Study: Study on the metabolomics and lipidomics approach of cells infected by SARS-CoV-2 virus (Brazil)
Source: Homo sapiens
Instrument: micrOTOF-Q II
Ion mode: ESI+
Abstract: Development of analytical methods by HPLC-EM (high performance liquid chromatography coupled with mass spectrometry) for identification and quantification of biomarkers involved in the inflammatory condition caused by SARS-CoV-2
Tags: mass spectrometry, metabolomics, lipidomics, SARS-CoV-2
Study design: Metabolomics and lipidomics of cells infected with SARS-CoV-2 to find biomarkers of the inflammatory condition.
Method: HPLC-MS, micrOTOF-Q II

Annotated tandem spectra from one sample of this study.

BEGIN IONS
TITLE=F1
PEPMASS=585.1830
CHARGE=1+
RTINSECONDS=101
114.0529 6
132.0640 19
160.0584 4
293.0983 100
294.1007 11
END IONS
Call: Composition C20H33N4O16+; not identified further. Class: Carboxylic acids and derivatives. Estimated probability 0.98.
Peaks: 132.0640 = C5H10NO3+

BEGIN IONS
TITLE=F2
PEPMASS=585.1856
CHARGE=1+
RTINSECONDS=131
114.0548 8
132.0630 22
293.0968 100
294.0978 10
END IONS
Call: Composition C20H33N4O16+; not identified further. Class: Carboxylic acids and derivatives. Estimated probability 0.98.
Peaks: 293.0968 = C10H17N2O8+; 114.0548 = C5H8NO2+

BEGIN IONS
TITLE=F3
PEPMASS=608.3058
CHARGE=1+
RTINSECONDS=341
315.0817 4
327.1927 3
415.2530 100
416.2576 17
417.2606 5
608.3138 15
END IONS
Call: Ion C24H50NO16+, likely [M+NH4]+ of C24H46O16; structure open. Estimated probability 0.94.
Candidates for C24H46O16 [M+NH4]+, with the chance of each: O=C(O)C1OC(OCCOCCOCCOCCOCCOCCOCCOCCOCCO)C(O)C(O)C1O (in silico) (0.19); something else (0.81)
Peaks: 608.3138 = C24H50NO16+ (precursor); 415.2530 = C18H39O10+

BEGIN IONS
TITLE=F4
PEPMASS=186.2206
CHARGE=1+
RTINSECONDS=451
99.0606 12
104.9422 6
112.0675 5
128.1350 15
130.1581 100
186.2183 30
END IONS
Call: Composition C12H28N+; not identified further. Class: Organonitrogen compounds. Estimated probability 1.00.
Peaks: 130.1581 = C8H20N+

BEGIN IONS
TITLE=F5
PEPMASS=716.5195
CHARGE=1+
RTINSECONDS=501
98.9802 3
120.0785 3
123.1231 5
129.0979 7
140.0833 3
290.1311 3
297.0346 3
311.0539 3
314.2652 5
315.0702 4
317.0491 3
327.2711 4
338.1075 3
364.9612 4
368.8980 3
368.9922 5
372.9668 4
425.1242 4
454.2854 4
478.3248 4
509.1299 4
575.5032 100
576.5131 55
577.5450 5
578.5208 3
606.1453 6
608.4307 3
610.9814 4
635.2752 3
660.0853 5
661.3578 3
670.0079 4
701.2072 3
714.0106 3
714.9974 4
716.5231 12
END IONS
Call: Level 3: PE 34:2 | C39H74NO8P | [M+H]+.
Peaks: 716.5231 = C39H75NO8P+ (precursor); 575.5032 = C37H67O4+; 314.2652 = C18H36NO3+

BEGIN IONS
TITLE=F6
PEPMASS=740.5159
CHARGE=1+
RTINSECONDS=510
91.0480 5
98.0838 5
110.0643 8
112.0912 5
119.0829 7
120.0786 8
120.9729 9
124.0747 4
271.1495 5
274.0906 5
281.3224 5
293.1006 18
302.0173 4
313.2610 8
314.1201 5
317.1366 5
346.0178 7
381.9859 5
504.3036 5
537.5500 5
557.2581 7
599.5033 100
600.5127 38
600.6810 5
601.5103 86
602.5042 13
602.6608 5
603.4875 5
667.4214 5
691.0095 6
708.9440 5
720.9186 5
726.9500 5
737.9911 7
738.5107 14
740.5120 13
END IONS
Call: [M+H]+ of PE 36:4, C41H74NO8P (rule-based lipid annotation).
Peaks: 740.5120 = C41H75NO8P+ (precursor); 603.4875 = C38H68O3P+; 599.5033 = C39H67O4+; 504.3036 = C25H47NO7P+; 124.0747 = C7H10NO+

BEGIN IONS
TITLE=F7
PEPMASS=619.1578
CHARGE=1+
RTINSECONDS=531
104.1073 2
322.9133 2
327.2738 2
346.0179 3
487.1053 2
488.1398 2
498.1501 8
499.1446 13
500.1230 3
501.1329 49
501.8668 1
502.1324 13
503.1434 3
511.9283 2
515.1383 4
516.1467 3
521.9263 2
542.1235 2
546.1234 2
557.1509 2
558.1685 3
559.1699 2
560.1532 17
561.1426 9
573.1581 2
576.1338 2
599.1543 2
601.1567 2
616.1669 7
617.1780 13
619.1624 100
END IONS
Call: Composition C27H32NaO15+; not identified further. Estimated probability 0.94.
Peaks: 619.1624 = C27H32NaO15+ (precursor); 573.1581 = C26H30NaO13+; 560.1532 = C27H28O13+•; 502.1324 = C21H26O14+•; 499.1446 = C22H27O13+

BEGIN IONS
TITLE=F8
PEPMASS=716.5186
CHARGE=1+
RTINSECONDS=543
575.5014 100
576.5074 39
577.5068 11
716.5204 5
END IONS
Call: Level 3: PE 34:2 | C39H74NO8P | [M+H]+.
Peaks: 716.5204 = C39H75NO8P+ (precursor); 575.5014 = C37H67O4+

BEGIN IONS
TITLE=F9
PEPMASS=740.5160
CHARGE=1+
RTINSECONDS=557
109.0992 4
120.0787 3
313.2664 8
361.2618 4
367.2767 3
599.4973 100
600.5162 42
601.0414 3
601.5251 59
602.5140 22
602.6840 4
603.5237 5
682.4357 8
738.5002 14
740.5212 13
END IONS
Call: Lipid: PE 36:4 (C41H74NO8P, [M+H]+).
Peaks: 740.5212 = C41H75NO8P+ (precursor); 682.4357 = C37H65NO8P+; 602.5140 = C38H68NO4+; 599.4973 = C39H67O4+

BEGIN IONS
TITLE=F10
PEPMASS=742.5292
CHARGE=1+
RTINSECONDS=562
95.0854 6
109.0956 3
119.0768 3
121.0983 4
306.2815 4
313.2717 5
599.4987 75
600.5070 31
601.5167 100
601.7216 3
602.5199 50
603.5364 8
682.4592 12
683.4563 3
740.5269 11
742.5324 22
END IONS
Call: Fragments are those of a phosphatidylethanolamine. Mass fits PE 36:3, C41H76NO8P, as [M+H]+.
Peaks: 603.5364 = C39H71O4+; 601.5167 = C39H69O4+; 600.5070 = C35H71NO4P+; 599.4987 = C39H67O4+; 313.2717 = C19H37O3+; 95.0854 = C7H11+

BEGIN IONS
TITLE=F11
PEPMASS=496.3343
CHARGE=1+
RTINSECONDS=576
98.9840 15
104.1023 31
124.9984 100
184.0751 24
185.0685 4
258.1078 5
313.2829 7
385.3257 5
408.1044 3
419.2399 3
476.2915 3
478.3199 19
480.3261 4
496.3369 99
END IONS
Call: Composition C24H51NO7P+; not identified further. Class: Glycerophospholipids. Estimated probability 0.98.
Peaks: 496.3369 = C24H51NO7P+ (precursor); 258.1078 = C8H21NO6P+; 184.0751 = C12H10NO+; 124.9984 = C2H6O4P+; 98.9840 = H4O4P+

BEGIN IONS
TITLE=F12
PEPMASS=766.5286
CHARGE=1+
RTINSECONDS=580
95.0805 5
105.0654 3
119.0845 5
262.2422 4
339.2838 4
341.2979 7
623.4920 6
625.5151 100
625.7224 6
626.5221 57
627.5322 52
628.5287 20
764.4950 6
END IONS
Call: Fragments are those of a phosphatidylethanolamine. Mass fits PE 38:5, C43H76NO8P, as [M+H]+.
Peaks: 628.5287 = C40H70NO4+; 627.5322 = C41H71O4+; 626.5221 = C37H73NO4P+; 625.5151 = C41H69O4+; 119.0845 = C9H11+

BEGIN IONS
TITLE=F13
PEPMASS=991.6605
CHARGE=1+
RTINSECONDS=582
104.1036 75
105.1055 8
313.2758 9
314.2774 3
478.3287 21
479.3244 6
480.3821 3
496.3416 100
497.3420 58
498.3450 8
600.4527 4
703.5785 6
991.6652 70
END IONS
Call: Composition C48H101N2O14P2+; not identified further. Class: Glycerophospholipids. Estimated probability 0.98.
Peaks: 991.6652 = C48H101N2O14P2+ (precursor); 703.5785 = C39H79N2O8+

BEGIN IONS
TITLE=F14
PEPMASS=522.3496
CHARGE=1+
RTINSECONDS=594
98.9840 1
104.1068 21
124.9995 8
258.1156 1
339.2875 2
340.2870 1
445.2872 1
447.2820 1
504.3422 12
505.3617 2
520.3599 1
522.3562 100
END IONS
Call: Composition C26H53NO7P+; not identified further. Class: Glycerophospholipids. Estimated probability 0.90.
Peaks: 522.3562 = C26H53NO7P+ (precursor); 504.3422 = C26H51NO6P+; 339.2875 = C21H39O3+; 124.9995 = C2H6O4P+; 104.1068 = C5H14NO+; 98.9840 = H4O4P+

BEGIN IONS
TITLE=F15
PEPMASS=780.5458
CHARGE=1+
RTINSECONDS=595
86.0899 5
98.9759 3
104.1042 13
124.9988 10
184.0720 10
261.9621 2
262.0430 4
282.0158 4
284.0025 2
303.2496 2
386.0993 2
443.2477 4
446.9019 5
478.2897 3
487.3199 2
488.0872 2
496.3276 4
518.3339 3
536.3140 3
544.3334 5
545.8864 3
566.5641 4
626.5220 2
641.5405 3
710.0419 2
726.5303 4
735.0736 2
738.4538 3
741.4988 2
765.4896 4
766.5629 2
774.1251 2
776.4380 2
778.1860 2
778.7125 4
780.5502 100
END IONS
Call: [M+H]+ of PC 36:5, C44H78NO8P (rule-based lipid annotation). Sum composition; the individual chains are not resolved.
Peaks: 780.5502 = C44H79NO8P+ (precursor); 626.5220 = C37H73NO4P+; 566.5641 = C40H72N+; 544.3334 = C28H51NO7P+; 536.3140 = C29H47NO6P+; 487.3199 = C29H46NO3P+•; 478.2897 = C23H45NO7P+; 303.2496 = C17H35O4+; 184.0720 = C5H15NO4P+; 124.9988 = C2H6O4P+

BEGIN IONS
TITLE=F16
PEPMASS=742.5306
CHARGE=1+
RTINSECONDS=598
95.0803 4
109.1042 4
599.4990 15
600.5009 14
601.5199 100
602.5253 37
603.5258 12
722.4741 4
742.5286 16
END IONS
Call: [M+H]+ of PE 36:3, C41H76NO8P (rule-based lipid annotation).
Peaks: 742.5286 = C41H77NO8P+ (precursor); 601.5199 = C39H69O4+; 599.4990 = C39H67O4+

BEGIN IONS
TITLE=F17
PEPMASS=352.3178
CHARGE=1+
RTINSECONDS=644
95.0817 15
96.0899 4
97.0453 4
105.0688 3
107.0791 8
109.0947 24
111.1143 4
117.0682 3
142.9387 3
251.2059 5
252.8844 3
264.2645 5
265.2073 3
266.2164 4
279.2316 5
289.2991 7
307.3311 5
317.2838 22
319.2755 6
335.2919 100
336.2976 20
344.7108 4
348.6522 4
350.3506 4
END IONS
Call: Composition C22H42NO2+; not identified further. Estimated probability 0.91.
Peaks: 335.2919 = C22H39O2+; 317.2838 = C22H37O+; 279.2316 = C18H31O2+

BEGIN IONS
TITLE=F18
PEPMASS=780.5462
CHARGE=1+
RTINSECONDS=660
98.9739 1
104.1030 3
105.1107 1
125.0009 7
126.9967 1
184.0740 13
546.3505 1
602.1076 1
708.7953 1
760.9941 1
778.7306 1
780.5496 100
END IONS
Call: [M+H]+ of PC 36:5, C44H78NO8P (rule-based lipid annotation). Sum composition; the individual chains are not resolved.
Peaks: 780.5496 = C44H79NO8P+ (precursor); 546.3505 = C28H53NO7P+; 184.0740 = C12H10NO+

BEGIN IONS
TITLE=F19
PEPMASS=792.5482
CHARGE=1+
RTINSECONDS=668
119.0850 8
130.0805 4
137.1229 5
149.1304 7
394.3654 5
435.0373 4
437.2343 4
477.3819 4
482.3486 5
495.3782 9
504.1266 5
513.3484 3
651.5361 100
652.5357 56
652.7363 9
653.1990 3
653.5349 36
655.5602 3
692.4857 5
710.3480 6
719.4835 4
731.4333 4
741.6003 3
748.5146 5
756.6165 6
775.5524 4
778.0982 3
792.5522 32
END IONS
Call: Level 3: PE 40:6 | C45H78NO8P | [M+H]+.
Peaks: 792.5522 = C45H79NO8P+ (precursor); 651.5361 = C43H71O4+; 394.3654 = C25H48NO2+; 119.0850 = C9H11+

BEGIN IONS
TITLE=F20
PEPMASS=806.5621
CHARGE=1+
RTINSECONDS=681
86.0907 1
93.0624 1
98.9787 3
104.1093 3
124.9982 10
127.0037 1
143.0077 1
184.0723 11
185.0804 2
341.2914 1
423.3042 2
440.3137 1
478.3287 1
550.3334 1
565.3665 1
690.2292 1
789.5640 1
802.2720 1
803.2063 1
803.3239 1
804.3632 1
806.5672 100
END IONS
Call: Level 3: PC 38:6 | C46H80NO8P | [M+H]+. Only the total of carbons and double bonds is known.
Peaks: 806.5672 = C46H81NO8P+ (precursor); 478.3287 = C24H49NO6P+; 423.3042 = C32H39+; 185.0804 = C9H13O4+; 184.0723 = C5H15NO4P+; 124.9982 = C2H6O4P+

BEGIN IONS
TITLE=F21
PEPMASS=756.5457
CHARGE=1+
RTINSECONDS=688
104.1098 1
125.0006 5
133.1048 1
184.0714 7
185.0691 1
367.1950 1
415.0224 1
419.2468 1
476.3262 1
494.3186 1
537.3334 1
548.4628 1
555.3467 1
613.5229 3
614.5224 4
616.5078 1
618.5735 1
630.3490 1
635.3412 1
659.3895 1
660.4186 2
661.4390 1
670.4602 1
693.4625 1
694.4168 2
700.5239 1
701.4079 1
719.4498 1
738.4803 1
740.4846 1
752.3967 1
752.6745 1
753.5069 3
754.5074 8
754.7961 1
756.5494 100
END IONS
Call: Fragments are those of a phosphatidylcholine. Mass fits PC 34:3, C42H78NO8P, as [M+H]+. Sum composition; the individual chains are not resolved.
Peaks: 756.5494 = C42H79NO8P+ (precursor); 700.5239 = C39H75NO7P+; 614.5224 = C36H73NO4P+; 548.4628 = C34H62NO4+; 494.3186 = C24H49NO7P+; 184.0714 = C5H15NO4P+
